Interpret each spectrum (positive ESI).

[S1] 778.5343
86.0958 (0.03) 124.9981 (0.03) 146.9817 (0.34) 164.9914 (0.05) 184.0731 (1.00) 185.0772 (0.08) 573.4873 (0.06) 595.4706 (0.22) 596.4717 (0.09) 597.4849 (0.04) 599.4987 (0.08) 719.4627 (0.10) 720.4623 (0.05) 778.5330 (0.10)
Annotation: Lipid PC 36:6 (C44H76NO8P, [M+H]+); chains and positions are not fixed. Estimated probability 0.99. Observed at 6.5 min.
Annotated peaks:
184.0731: C5H15NO4P+
573.4873: C37H65O4+
595.4706: C39H63O4+
599.4987: C39H67O4+
719.4627: C41H68O8P+ loss of C3H9N
778.5330: C44H77NO8P+ (precursor)

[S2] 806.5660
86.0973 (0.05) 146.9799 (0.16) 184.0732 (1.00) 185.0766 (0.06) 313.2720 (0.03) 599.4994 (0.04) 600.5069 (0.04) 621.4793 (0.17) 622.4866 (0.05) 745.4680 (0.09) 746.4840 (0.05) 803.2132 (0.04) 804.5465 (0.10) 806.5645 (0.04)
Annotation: Ion C46H81NO8P+, likely [M+H]+ of C46H80NO8P; structure open. Estimated probability 0.91. Observed at 7.6 min.
Annotated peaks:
184.0732: C5H15NO4P+
600.5069: C35H71NO4P+
806.5645: C46H81NO8P+ (precursor)

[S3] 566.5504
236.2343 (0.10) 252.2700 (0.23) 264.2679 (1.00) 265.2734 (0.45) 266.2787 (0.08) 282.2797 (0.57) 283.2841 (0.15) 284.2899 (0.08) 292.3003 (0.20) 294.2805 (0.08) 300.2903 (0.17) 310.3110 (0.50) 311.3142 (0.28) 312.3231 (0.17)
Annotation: [M+H]+ of Cer 18:1;O2/18:0, C36H71NO3 (rule-based lipid annotation). Observed at 7.2 min.
Annotated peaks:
264.2679: C18H34N+

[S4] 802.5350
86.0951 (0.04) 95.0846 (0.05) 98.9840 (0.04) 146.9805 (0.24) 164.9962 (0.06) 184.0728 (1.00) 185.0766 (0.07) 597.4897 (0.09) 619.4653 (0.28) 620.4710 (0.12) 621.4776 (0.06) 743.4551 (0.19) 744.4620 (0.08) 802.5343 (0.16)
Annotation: The ion is C44H78NNaO8P+. Estimated probability 0.94. Observed at 5.0 min.
Annotated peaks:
95.0846: C7H11+
146.9805: C2H5NaO4P+
802.5343: C44H78NNaO8P+ (precursor)

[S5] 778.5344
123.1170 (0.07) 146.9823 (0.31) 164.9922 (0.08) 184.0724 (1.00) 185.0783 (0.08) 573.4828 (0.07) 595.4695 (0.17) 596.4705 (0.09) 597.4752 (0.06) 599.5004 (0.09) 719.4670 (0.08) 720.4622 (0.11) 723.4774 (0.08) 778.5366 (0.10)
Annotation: Lipid PC 36:6 (C44H76NO8P, [M+H]+); chains and positions are not fixed. Estimated probability 0.93. Observed at 7.1 min.
Annotated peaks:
123.1170: C9H15+
184.0724: C5H15NO4P+
599.5004: C39H67O4+
778.5366: C44H77NO8P+ (precursor)

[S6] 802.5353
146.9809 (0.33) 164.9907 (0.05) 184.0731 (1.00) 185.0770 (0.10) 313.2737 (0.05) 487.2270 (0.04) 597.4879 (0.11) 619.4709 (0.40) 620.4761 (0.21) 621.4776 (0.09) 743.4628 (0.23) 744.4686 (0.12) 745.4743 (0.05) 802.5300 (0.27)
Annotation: The ion is C44H78NNaO8P+. Estimated probability 0.94. Observed at 5.6 min.
Annotated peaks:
146.9809: C2H5NaO4P+
313.2737: C19H37O3+
619.4709: C41H63O4+
743.4628: C41H69NaO8P+ loss of C3H9N
744.4686: C41H70NaO8P+•
802.5300: C44H78NNaO8P+ (precursor)

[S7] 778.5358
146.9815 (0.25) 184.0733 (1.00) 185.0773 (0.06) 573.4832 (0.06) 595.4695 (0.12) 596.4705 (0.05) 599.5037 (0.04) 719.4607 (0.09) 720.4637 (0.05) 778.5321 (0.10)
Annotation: Lipid PC 36:6 (C44H76NO8P, [M+H]+); chains and positions are not fixed. Estimated probability 0.99. Observed at 6.5 min.
Annotated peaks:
184.0733: C5H15NO4P+
573.4832: C37H65O4+
719.4607: C41H68O8P+ loss of C3H9N
778.5321: C44H77NO8P+ (precursor)

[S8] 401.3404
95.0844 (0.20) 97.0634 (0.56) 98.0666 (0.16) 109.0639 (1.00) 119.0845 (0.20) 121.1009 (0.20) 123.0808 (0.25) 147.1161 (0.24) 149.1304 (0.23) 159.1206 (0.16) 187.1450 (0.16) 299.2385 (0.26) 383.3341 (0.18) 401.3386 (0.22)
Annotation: The ion is C27H45O2+. Estimated probability 1.00. Observed at 5.7 min.
Annotated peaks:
95.0844: C7H11+
109.0639: C7H9O+
119.0845: C9H11+
121.1009: C9H13+
123.0808: C8H11O+
147.1161: C11H15+
401.3386: C27H45O2+ (precursor)
Possible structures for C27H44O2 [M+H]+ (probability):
7-alpha-hydroxy-4-cholesten-3-one, CC(C)CCCC(C)C1CCC2C3C(O)CC4=CC(=O)CCC4(C)C3CCC12C, p=0.17
25-epoxycholesterol, CC(CCC1OC1(C)C)C1CCC2C3CC=C4CC(O)CCC4(C)C3CCC12C, p=0.08
3-oxocholest-4-en-26-ol, CC(CO)CCCC(C)C1CCC2C3CCC4=CC(=O)CCC4(C)C3CCC12C, p=0.07
CC(C)CCCC(C)C1CCC2C3CC(O)C4=CC(=O)CCC4(C)C3CCC12C, p=0.06
CCC(CCC(C)(C)O)C1CCC2C3CCC4=CC(=O)CCC4(C)C3CCC12C, p=0.05
other, p=0.57

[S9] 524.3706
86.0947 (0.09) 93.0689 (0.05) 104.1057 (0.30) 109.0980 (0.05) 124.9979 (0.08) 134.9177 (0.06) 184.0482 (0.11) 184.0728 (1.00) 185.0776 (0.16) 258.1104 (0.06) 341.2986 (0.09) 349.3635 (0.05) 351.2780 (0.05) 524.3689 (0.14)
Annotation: [M+H]+ of LPC 18:0, C26H54NO7P (rule-based lipid annotation). Observed at 5.2 min.
Annotated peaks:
93.0689: C7H9+
104.1057: C5H14NO+
184.0728: C5H15NO4P+
524.3689: C26H55NO7P+ (precursor)

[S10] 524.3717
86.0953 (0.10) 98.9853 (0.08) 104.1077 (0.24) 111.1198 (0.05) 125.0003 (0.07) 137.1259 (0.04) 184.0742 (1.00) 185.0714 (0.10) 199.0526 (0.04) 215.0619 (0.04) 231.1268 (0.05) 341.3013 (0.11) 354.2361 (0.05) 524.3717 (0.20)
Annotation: lysophosphatidylcholine; LPC 18:0; C26H54NO7P; [M+H]+. Observed at 5.2 min.
Annotated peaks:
86.0953: C5H12N+
125.0003: C2H6O4P+
184.0742: C12H10NO+
524.3717: C26H55NO7P+ (precursor)

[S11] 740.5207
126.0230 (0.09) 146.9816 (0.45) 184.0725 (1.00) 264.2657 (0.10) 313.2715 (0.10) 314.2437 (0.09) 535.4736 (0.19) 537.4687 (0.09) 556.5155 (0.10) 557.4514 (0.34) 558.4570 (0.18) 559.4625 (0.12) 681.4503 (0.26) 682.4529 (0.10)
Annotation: The ion is C41H75NO8P+. Class: Glycerophospholipids. Estimated probability 0.91. Observed at 5.9 min.
Annotated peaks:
184.0725: C5H15NO4P+
313.2715: C19H37O3+
535.4736: C37H61NO+•

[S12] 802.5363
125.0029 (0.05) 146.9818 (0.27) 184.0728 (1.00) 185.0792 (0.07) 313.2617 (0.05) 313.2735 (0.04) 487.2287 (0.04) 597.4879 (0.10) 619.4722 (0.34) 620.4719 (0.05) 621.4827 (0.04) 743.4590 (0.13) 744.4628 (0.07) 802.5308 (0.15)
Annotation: The ion is C44H78NNaO8P+. Class: Glycerophospholipids. Estimated probability 0.94. Observed at 5.1 min.
Annotated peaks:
146.9818: C2H5NaO4P+
619.4722: C41H63O4+
743.4590: C41H69NaO8P+ loss of C3H9N
802.5308: C44H78NNaO8P+ (precursor)

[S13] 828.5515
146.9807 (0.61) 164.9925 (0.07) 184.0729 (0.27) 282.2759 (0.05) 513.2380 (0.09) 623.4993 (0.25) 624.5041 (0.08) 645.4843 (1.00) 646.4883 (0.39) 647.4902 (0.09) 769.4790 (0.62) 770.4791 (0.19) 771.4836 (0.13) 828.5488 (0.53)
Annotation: The ion is C46H80NNaO8P+. Estimated probability 0.98. Observed at 6.5 min.
Annotated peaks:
146.9807: C2H5NaO4P+
164.9925: C2H7NaO5P+
513.2380: C27H39NaO6P+
828.5488: C46H80NNaO8P+ (precursor)

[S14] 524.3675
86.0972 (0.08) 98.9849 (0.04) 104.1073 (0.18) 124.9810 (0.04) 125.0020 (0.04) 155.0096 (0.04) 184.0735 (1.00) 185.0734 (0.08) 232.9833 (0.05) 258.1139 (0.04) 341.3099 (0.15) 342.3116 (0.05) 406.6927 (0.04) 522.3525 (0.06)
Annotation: Lipid: LPC 18:0 (C26H54NO7P, [M+H]+). Branching and the place of the chain on the backbone are not determined. Observed at 5.2 min.
Annotated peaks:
104.1073: C5H14NO+
155.0096: C3H8O5P+
184.0735: C5H15NO4P+

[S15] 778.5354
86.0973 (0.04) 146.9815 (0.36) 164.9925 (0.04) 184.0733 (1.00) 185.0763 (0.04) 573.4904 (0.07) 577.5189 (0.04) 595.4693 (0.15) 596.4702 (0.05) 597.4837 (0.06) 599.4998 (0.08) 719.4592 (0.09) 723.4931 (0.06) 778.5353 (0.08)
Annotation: Lipid PC 36:6 (C44H76NO8P, [M+H]+); chains and positions are not fixed. Estimated probability 0.99. Observed at 6.3 min.
Annotated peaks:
184.0733: C5H15NO4P+
577.5189: C37H69O4+
599.4998: C39H67O4+
719.4592: C41H68O8P+ loss of C3H9N
723.4931: C41H72O8P+ loss of C3H5N
778.5353: C44H77NO8P+ (precursor)

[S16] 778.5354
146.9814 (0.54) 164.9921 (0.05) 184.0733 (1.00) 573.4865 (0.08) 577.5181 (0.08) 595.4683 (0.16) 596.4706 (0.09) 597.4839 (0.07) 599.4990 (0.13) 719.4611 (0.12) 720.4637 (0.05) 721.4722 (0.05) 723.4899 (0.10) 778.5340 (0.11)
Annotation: Lipid PC 36:6 (C44H76NO8P, [M+H]+); chains and positions are not fixed. Estimated probability 0.98. Observed at 6.2 min.
Annotated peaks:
184.0733: C5H15NO4P+
573.4865: C37H65O4+
577.5181: C37H69O4+
599.4990: C39H67O4+
719.4611: C41H68O8P+ loss of C3H9N
778.5340: C44H77NO8P+ (precursor)

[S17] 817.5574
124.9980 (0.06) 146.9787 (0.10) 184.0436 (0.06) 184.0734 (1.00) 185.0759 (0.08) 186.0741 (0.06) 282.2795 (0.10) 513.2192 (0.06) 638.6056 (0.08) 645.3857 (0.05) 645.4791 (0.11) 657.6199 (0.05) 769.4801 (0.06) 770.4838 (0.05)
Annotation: Unknown. Observed at 6.8 min.

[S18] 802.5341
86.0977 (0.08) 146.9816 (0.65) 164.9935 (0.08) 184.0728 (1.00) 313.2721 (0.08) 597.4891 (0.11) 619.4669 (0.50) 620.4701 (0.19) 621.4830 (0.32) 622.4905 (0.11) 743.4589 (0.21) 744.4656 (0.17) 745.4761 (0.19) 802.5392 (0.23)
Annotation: The ion is C44H78NNaO8P+. Estimated probability 0.92. Observed at 6.1 min.
Annotated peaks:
146.9816: C2H5NaO4P+
313.2721: C19H37O3+
622.4905: C35H70NNaO4P+
743.4589: C41H69NaO8P+ loss of C3H9N
744.4656: C41H70NaO8P+•
745.4761: C41H71NaO8P+ loss of C3H7N
802.5392: C44H78NNaO8P+ (precursor)

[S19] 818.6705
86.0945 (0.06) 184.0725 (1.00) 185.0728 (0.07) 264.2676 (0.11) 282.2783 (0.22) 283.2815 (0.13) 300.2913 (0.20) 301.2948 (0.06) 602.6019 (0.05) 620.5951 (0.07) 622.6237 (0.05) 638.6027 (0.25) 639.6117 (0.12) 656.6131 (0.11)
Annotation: Not annotated. Observed at 5.3 min.

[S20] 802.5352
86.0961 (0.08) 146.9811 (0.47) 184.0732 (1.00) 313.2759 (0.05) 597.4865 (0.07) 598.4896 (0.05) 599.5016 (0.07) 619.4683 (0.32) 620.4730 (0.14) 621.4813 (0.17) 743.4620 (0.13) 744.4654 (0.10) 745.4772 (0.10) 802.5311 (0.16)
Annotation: The ion is C44H78NNaO8P+. Class: Glycerophospholipids. Estimated probability 0.94. Observed at 6.1 min.
Annotated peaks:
86.0961: C5H12N+
146.9811: C2H5NaO4P+
597.4865: C39H65O4+
598.4896: C33H70NNaO4P+
743.4620: C41H69NaO8P+ loss of C3H9N
744.4654: C41H70NaO8P+•
745.4772: C41H71NaO8P+ loss of C3H7N
802.5311: C44H78NNaO8P+ (precursor)

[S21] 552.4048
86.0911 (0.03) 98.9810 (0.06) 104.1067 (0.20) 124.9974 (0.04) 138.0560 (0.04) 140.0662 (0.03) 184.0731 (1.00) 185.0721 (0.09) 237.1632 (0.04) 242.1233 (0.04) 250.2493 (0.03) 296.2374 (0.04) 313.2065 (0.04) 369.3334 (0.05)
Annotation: [M+H]+ of LPC 20:0, C28H58NO7P (rule-based lipid annotation). Observed at 5.1 min.
Annotated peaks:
104.1067: C5H14NO+
184.0731: C5H15NO4P+
369.3334: C23H45O3+

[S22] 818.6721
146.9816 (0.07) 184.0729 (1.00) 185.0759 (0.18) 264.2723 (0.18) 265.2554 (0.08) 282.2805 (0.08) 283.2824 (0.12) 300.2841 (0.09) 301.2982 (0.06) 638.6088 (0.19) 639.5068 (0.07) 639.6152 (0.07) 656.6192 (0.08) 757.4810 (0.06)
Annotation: Unknown. Observed at 6.1 min.

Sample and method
Sample origin: Mus musculus
MS platform: impact
Sample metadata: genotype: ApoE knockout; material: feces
Study: ApoE-Knockout Mice Hypoxia Antibiotics
MassIVE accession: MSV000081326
